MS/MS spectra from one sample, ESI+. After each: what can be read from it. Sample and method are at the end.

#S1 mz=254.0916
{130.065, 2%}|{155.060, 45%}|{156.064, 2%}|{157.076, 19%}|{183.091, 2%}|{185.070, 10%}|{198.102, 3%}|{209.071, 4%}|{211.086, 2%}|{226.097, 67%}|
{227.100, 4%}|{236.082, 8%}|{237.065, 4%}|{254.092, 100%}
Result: Composition C14H12N3O2+; not identified further. Retention 8.6 min.
Fragment ions: 155.060 C10H7N2+ (C4H5NO2 lost); 157.076 C10H9N2+ (C4H3NO2 lost); 185.070 C11H9N2O+ (C3H3NO lost); 198.102 C12H12N3+ (C2O2 lost); 209.071 C13H9N2O+ (CH3NO lost); 226.097 C13H12N3O+ (CO lost); 236.082 C14H10N3O+ (H2O lost); 237.065 C14H9N2O2+ (NH3 lost); 254.092 C14H12N3O2+ precursor

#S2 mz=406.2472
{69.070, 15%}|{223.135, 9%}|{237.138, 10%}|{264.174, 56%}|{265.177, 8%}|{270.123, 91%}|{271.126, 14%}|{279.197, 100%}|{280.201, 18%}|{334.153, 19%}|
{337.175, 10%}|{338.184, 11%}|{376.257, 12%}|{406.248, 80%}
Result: Composition C25H32N3O2+; not identified further. May be an in-source fragment. Retention 9.1 min.
Fragment ions: 69.070 C5H9+; 237.138 C16H17N2+; 264.174 C19H22N+; 270.123 C15H16N3O2+; 279.197 C20H25N+•; 406.248 C25H32N3O2+ precursor

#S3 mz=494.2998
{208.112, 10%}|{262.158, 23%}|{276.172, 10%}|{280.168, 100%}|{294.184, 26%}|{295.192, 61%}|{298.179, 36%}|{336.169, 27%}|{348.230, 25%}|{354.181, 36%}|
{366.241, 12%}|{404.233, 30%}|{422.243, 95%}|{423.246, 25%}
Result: C29H40N3O4+; most likely C29H39N3O4 as [M+H]+. No structure assigned. Retention 8.7 min.
Fragment ions: 208.112 C15H14N+; 262.158 C19H20N+; 280.168 C19H22NO+; 294.184 C20H24NO+; 295.192 C20H25NO+•; 298.179 C19H24NO2+; 336.169 C20H22N3O2+; 348.230 C21H32O4+•; 354.181 C20H24N3O3+; 366.241 C24H32NO2+; 404.233 C25H30N3O2+ (C4H10O2 lost); 422.243 C25H32N3O3+ (C4H8O lost)

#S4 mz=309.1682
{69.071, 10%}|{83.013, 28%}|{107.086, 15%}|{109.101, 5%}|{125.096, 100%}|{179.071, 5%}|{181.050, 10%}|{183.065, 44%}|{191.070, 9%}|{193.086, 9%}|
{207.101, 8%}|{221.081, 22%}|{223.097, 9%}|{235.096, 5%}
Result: C17H25O5+; most likely C17H24O5 as [M+H]+. No structure assigned. Retention 8.8 min.
Fragment ions: 69.071 C5H9+; 83.013 C4H3O2+; 107.086 C8H11+; 109.101 C8H13+; 125.096 C8H13O+; 179.071 C10H11O3+; 181.050 C9H9O4+; 183.065 C9H11O4+; 191.070 C11H11O3+; 193.086 C11H13O3+; 207.101 C12H15O3+; 221.081 C12H13O4+ (C5H12O lost); 223.097 C12H15O4+ (C5H10O lost); 235.096 C13H15O4+ (C4H10O lost)
Possible structures for C17H24O5 [M+H]+ (probability): Neovasinin, CCC(C)C=C(C)C1OCc2c(oc(=O)c(C)c2O)C1(C)O 0.25; Penpolonin E, CCC(C)C(O)C(C)=CC1(C)OCc2c1oc(=O)c(C)c2O 0.09; something else 0.66

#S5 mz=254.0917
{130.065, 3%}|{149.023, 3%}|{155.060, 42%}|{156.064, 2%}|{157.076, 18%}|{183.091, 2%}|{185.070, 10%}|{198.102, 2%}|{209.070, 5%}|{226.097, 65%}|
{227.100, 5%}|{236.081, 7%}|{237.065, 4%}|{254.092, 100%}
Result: Composition C14H12N3O2+; not identified further. Retention 8.9 min.
Fragment ions: 130.065 C9H8N+; 155.060 C10H7N2+ (C4H5NO2 lost); 157.076 C10H9N2+ (C4H3NO2 lost); 185.070 C11H9N2O+ (C3H3NO lost); 209.070 C13H9N2O+ (CH3NO lost); 226.097 C13H12N3O+ (CO lost); 236.081 C14H10N3O+ (H2O lost); 237.065 C14H9N2O2+ (NH3 lost); 254.092 C14H12N3O2+ precursor

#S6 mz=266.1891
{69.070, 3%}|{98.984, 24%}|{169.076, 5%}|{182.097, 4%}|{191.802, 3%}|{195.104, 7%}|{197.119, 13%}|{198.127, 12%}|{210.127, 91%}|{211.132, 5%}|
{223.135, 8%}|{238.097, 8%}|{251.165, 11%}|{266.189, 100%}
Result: Composition C19H24N+; not identified further. May be an in-source fragment. Retention 9.1 min.
Fragment ions: 182.097 C13H12N+ (C6H12 lost); 197.119 C14H15N+•; 198.127 C14H16N+ (C5H8 lost); 210.127 C15H16N+ (C4H8 lost); 266.189 C19H24N+ precursor

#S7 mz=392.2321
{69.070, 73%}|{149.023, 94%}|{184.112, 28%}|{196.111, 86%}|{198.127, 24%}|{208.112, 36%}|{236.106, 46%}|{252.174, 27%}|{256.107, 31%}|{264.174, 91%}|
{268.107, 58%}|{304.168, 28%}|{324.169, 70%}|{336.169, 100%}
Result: C24H30N3O2+; most likely C24H29N3O2 as [M+H]+. No structure assigned. Retention 8.8 min.
Fragment ions: 69.070 C5H9+; 184.112 C13H14N+; 196.111 C14H14N+; 198.127 C14H16N+; 208.112 C15H14N+; 236.106 C16H14NO+; 252.174 C18H22N+; 256.107 C14H14N3O2+; 264.174 C19H22N+; 268.107 C15H14N3O2+; 304.168 C21H22NO+ (C3H8N2O lost); 324.169 C19H22N3O2+ (C5H8 lost); 336.169 C20H22N3O2+ (C4H8 lost)
Possible structures for C24H29N3O2 [M+H]+ (probability): Neoechinulin D, C=CC(C)(C)c1[nH]c2cc(CC=C(C)C)ccc2c1C=C1N=C(O)C(C)N=C1O 0.07; isoechinulin A, C=CC(C)(C)c1[nH]c2ccc(CC=C(C)C)cc2c1C=C1NC(=O)C(C)NC1=O 0.06; variecolorin G, C=CC(C)(C)c1[nH]c2c(CC=C(C)C)cccc2c1C=C1N=C(O)C(C)N=C1O 0.03; something else 0.84

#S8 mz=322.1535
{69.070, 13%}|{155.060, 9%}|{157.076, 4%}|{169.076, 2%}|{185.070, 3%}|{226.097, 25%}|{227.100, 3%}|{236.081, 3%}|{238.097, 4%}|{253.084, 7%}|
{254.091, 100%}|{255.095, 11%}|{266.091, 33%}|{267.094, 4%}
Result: Composition C19H20N3O2+; not identified further. May be an in-source fragment. Retention 8.8 min.
Fragment ions: 69.070 C5H9+; 155.060 C10H7N2+; 226.097 C13H12N3O+ (C6H8O lost); 254.091 C14H12N3O2+ (C5H8 lost); 266.091 C15H12N3O2+ (C4H8 lost)

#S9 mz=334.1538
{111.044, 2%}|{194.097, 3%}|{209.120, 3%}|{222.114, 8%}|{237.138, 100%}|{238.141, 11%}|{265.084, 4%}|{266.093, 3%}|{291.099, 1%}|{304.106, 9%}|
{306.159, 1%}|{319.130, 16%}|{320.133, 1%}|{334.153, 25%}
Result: Composition C20H20N3O2+; not identified further. May be an in-source fragment. Retention 8.8 min.
Fragment ions: 237.138 C16H17N2+ (C4H3NO2 lost); 304.106 C18H14N3O2+ (C2H6 lost); 319.130 C19H17N3O2+•; 334.153 C20H20N3O2+ precursor

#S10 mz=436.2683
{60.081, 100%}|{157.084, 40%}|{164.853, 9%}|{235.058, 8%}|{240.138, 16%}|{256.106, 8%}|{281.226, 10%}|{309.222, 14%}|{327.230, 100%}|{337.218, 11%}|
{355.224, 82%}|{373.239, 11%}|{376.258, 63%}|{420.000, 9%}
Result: Composition C24H38NO6+; not identified further. Retention 9.1 min.
Fragment ions: 281.226 C21H29+; 309.222 C22H29O+; 327.230 C22H31O2+; 373.239 C23H33O4+ (CH5NO2 lost)

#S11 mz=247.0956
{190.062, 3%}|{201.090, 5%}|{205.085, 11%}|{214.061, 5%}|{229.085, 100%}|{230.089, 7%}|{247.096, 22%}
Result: C14H15O4+; most likely C14H14O4 as [M+H]+. No structure assigned. Retention 8.8 min.
Fragment ions: 201.090 C13H13O2+ (CH2O2 lost); 205.085 C12H13O3+ (C2H2O lost); 229.085 C14H13O3+ (H2O lost); 247.096 C14H15O4+ precursor
Possible structures for C14H14O4 [M+H]+ (probability): Torachrysone, COc1cc(O)c2c(O)c(C(C)=O)c(C)cc2c1 0.11; COc1cc(OC)c2c(O)c(C(C)=O)ccc2c1 (in silico) 0.09; 1-(1-hydroxy-3,8-dimethoxynaphthalen-2-yl)ethanone, COc1cc2cccc(OC)c2c(O)c1C(C)=O 0.05; something else 0.75

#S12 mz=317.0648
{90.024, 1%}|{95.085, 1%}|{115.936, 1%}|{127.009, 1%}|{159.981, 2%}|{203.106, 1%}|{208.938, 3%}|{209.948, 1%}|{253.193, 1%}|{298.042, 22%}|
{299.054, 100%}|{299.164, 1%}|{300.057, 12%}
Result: Composition C16H13O7+; not identified further. Retention 8.6 min.
Fragment ions: 299.054 C16H11O6+ (H2O lost)

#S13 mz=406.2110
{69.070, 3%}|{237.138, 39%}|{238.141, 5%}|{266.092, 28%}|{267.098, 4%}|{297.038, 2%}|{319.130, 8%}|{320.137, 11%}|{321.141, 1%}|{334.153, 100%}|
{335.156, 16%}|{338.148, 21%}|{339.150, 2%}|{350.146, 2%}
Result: C24H28N3O3+; most likely C24H27N3O3 as [M+H]+. No structure assigned. Retention 8.8 min.
Fragment ions: 237.138 C16H17N2+; 266.092 C15H12N3O2+; 334.153 C20H20N3O2+ (C4H8O lost); 338.148 C19H20N3O3+ (C5H8 lost)

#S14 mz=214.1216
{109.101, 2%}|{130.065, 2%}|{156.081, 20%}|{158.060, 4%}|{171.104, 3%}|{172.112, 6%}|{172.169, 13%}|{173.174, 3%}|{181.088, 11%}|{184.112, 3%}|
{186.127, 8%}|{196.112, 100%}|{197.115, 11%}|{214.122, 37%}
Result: C14H16NO+; most likely C14H15NO as [M+H]+. No structure assigned. Retention 9.0 min.
Fragment ions: 156.081 C11H10N+ (C3H6O lost); 172.112 C12H14N+ (C2H2O lost); 181.088 C13H11N+•; 186.127 C13H16N+ (CO lost); 196.112 C14H14N+ (H2O lost); 214.122 C14H16NO+ precursor
Possible structures for C14H15NO [M+H]+ (probability): [6-[(1E)-3-methylbuta-1,3-dienyl]-1H-indol-3-yl]methanol, C=C(C)C=Cc1ccc2c(CO)c[nH]c2c1 0.10; something else 0.90

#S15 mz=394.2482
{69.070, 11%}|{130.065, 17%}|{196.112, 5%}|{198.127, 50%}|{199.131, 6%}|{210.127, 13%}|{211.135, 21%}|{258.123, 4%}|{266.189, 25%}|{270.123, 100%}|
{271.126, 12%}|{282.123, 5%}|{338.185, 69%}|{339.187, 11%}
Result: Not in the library, but it fragments like echinulin (C=CC(C)(C)c1[nH]c2c(CC=C(C)C)cc(CC=C(C)C)cc2c1CC1NC(=O)C(C)NC1=O) offset by -68.0626 = -C5H8. So [M+H]+ of C24H31N3O2. Most simply a prenyl unit removed, position undetermined. The link is tentative. Retention 8.9 min.
Fragment ions: 130.065 C9H8N+; 196.112 C14H14N+; 198.127 C14H16N+; 210.127 C15H16N+; 211.135 C15H17N+•; 258.123 C14H16N3O2+; 266.189 C19H24N+; 270.123 C15H16N3O2+; 282.123 C16H16N3O2+; 338.185 C20H24N3O2+ (C4H8 lost)

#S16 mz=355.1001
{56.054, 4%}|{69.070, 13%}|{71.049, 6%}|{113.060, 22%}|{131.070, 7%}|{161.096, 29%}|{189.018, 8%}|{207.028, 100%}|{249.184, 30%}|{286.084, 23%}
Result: C16H19O9+; most likely C16H18O9 as [M+H]+. No structure assigned. Retention 8.6 min.
Fragment ions: 69.070 C5H9+; 71.049 C4H7O+; 113.060 C6H9O2+; 131.070 C6H11O3+; 161.096 C11H13O+; 207.028 C10H7O5+

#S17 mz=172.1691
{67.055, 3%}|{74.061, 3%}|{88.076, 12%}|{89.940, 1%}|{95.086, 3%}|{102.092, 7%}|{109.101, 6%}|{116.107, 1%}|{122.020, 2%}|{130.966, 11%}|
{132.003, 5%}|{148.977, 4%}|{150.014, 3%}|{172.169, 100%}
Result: C10H22NO+; most likely C10H21NO as [M+H]+. No structure assigned. Retention 8.9 min.
Fragment ions: 67.055 C5H7+; 74.061 C3H8NO+ (C7H14 lost); 88.076 C4H10NO+ (C6H12 lost); 95.086 C7H11+ (C3H11NO lost); 102.092 C5H12NO+ (C5H10 lost); 109.101 C8H13+ (C2H9NO lost); 116.107 C6H14NO+ (C4H8 lost); 172.169 C10H22NO+ precursor
Possible structures for C10H21NO [M+H]+ (probability): Decanamide, CCCCCCCCCC(N)=O 0.19; N,N-Dimethyloctanamide, CCCCCCCC(=O)N(C)C 0.08; something else 0.73

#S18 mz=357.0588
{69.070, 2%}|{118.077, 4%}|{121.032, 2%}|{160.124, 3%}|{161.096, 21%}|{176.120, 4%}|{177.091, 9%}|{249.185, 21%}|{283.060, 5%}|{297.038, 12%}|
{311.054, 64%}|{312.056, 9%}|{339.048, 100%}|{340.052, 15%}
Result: Composition C18H13O8+; not identified further. Retention 9.0 min.
Fragment ions: 283.060 C16H11O5+ (C2H2O3 lost); 297.038 C16H9O6+ (C2H4O2 lost); 311.054 C17H11O6+ (CH2O2 lost); 339.048 C18H11O7+ (H2O lost)

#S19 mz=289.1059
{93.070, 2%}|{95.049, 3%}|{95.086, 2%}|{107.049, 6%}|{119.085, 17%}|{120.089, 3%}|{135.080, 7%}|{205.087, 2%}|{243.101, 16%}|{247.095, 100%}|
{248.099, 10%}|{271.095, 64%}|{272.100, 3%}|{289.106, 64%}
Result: C16H17O5+; most likely C16H16O5 as [M+H]+. No structure assigned. Retention 9.0 min.
Fragment ions: 107.049 C7H7O+; 119.085 C9H11+; 135.080 C9H11O+; 243.101 C15H15O3+ (CH2O2 lost); 247.095 C14H15O4+ (C2H2O lost); 271.095 C16H15O4+ (H2O lost); 289.106 C16H17O5+ precursor
Possible structures for C16H16O5 [M+H]+ (probability): COc1cc(O)cc2cc3c(c(O)c12)C(=O)CC(C)(O)C3 0.07; Torosachrysone, COc1cc(O)c2c(O)c3c(cc2c1)CC(C)(O)CC3=O 0.04; something else 0.89

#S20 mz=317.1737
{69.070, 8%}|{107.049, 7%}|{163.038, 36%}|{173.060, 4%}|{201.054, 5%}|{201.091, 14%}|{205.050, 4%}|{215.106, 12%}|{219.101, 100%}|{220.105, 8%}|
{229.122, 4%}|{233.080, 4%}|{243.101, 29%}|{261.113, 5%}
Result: C19H25O4+; most likely C19H24O4 as [M+H]+. No structure assigned. Retention 8.9 min.
Fragment ions: 69.070 C5H9+; 107.049 C7H7O+; 163.038 C9H7O3+; 201.054 C12H9O3+; 201.091 C13H13O2+; 215.106 C14H15O2+; 219.101 C13H15O3+ (C6H10O lost); 243.101 C15H15O3+ (C4H10O lost); 261.113 C15H17O4+ (C4H8 lost)

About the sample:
Organisms in the study include: Bacteria, Fungi
Mass spectrometer: Q Exactive Plus
Preparation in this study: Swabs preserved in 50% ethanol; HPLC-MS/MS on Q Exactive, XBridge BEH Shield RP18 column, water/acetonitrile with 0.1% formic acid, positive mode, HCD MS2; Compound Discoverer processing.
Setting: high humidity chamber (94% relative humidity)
Material: building material coupon swab
Data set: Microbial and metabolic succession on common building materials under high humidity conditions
Keywords: metabolomics, built environment
